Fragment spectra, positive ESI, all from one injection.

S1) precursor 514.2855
70.0654 (24), 86.0965 (29), 120.0809 (10), 126.0221 (100, C2H8NO3S+), 133.1015 (10), 145.1014 (9, C11H13+), 157.1013 (9, C12H13+), 159.1168 (10, C12H15+), 185.1324 (10, C14H17+), 199.1485 (14, C15H19+), 208.0640 (27, C7H14NO4S+), 209.1327 (12, C16H17+), 211.1479 (11, C16H19+), 213.1641 (12), 225.1633 (11, C17H21+), 227.1430 (15, C16H19O+), 229.1555 (29), 253.1591 (10, C18H21O+), 317.2256 (16, C24H29+), 335.2365 (55, C24H31O+), 336.2395 (15), 353.2473 (42, C24H33O2+), 354.2507 (13), 371.2576 (12), 460.2525 (20, C26H38NO4S+ (loss of 3 H2O)), 478.2626 (35, C26H40NO5S+ (loss of 2 H2O)), 479.2657 (14), 496.2730 (13)
[M+H]+ of C26H43NO7S; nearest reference CC(CCC(=O)NCCS(=O)(=O)O)C1CCC2C3C(O)CC4CC(=O)CCC4(C)C3CC(O)C12C, or a close isomer. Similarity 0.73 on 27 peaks. RT = 2.9 min

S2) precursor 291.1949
67.0545 (39, C5H7+), 69.0702 (53, C5H9+), 71.0858 (35), 79.0543 (34, C6H7+), 81.0700 (61, C6H9+), 91.0541 (45, C7H7+), 93.0698 (53, C7H9+), 95.0855 (70, C7H11+), 105.0699 (63, C8H9+), 107.0492 (35, C7H7O+), 107.0855 (42, C8H11+), 109.1012 (40, C8H13+), 119.0856 (47, C9H11+), 121.0649 (35, C8H9O+), 121.1012 (40, C9H13+), 123.0806 (48, C8H11O+), 131.0858 (40, C10H11+), 133.1013 (48, C10H13+), 135.0806 (37, C9H11O+), 147.0806 (100, C10H11O+), 151.1118 (58, C10H15O+), 161.0960 (40, C11H13O+), 166.0864 (42), 179.0704 (67), 229.1587 (32), 269.1225 (37), 273.1888 (46), 275.2044 (46)
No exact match. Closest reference: FA 18:3;O2 ([M+H-H2O]+ 293.2111), shifted by -2.0157 (-H2). Ion formula C18H27O3+. Treat the relationship as a lead only. RT = 3.1 min

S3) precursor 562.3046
70.0654 (16), 74.0609 (9), 81.0700 (10, C6H9+), 86.0966 (25), 95.0856 (16, C7H11+), 107.0857 (16, C8H11+), 109.1012 (9, C8H13+), 121.1014 (10, C9H13+), 126.0221 (39), 133.1012 (13, C10H13+), 135.1169 (15, C10H15+), 136.0761 (15), 147.1171 (11, C11H15+), 159.1169 (12, C12H15+), 161.1322 (11, C12H17+), 180.1020 (12, C10H14NO2+), 187.1502 (9, C11H23S+), 201.1671 (9, C12H25S+), 229.1581 (14, C16H21O+), 243.1738 (11, C17H23O+), 339.2674 (10, C24H35O+), 355.2684 (8, C21H39O2S+), 393.2792 (12, C24H41O2S+), 411.2895 (44), 412.2934 (12), 429.3004 (100, C24H45O4S+), 430.3040 (32), 464.2849 (17)
The ion is C27H48NO9S+. Likely class: Steroids and steroid derivatives. RT = 3.8 min

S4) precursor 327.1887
57.0703 (4, C4H9+), 70.0654 (17, C4H8N+), 72.0810 (19, C4H10N+), 116.0707 (100, C5H10NO2+), 117.0742 (6), 184.1335 (9, C10H18NO2+)
Likely formula C16H26N2O5 ([M+H]+, ion C16H27N2O5+). RT = 3.8 min.
Candidates for C16H26N2O5 [M+H]+, with the chance of each: CC(C)CC(=O)C(=O)NC(C(=O)N1CCCC1C(=O)O)C(C)C (in silico), p=0.07; CCC(C)C(=O)C(=O)NC(C(=O)N1CCCC1C(=O)O)C(C)C (in silico), p=0.05; other, p=0.88

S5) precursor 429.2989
81.0700 (20, C6H9+), 95.0854 (23, C7H11+), 97.1011 (13, C7H13+), 106.0499 (16), 107.0855 (11, C8H11+), 109.1011 (19, C8H13+), 121.1012 (13, C9H13+), 126.0221 (11), 135.1169 (14, C10H15+), 145.0609 (30), 145.1011 (14, C11H13+), 149.0962 (12, C10H13O+), 155.0855 (27, C12H11+), 157.1011 (13, C12H13+), 165.0910 (100, C10H13O2+), 173.0961 (29, C12H13O+), 183.1171 (20, C14H15+), 209.1325 (15, C16H17+), 210.1398 (15, C16H18+•), 211.1476 (14, C16H19+), 305.2464 (19), 353.2473 (42), 354.2497 (11), 393.2783 (25), 411.2887 (100, C25H40NaO3+ (loss of H2O)), 412.2924 (39), 413.3014 (15), 429.2999 (36, C25H42NaO4+ precursor)
The ion is C25H42NaO4+. This ion alone may not settle the call. RT = 5.2 min

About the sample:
Sample origin: Mus musculus
MS platform: Q-Exactive
Preparation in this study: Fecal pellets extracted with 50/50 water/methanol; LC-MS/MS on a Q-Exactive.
Cage: 3
Treatment: room air control
Medium: high-fat diet
Material: feces
Latitude and longitude as deposited: 32.84 N, 117.26 W
Extract: 50/50 water/methanol
Setting: On counter
Genotype: LDLR knockout
Dose: 8 weeks
Time: collection 9
Study: Mouse Fecal Metabolites
Keywords: Mouse, Fecal, Feces
MassIVE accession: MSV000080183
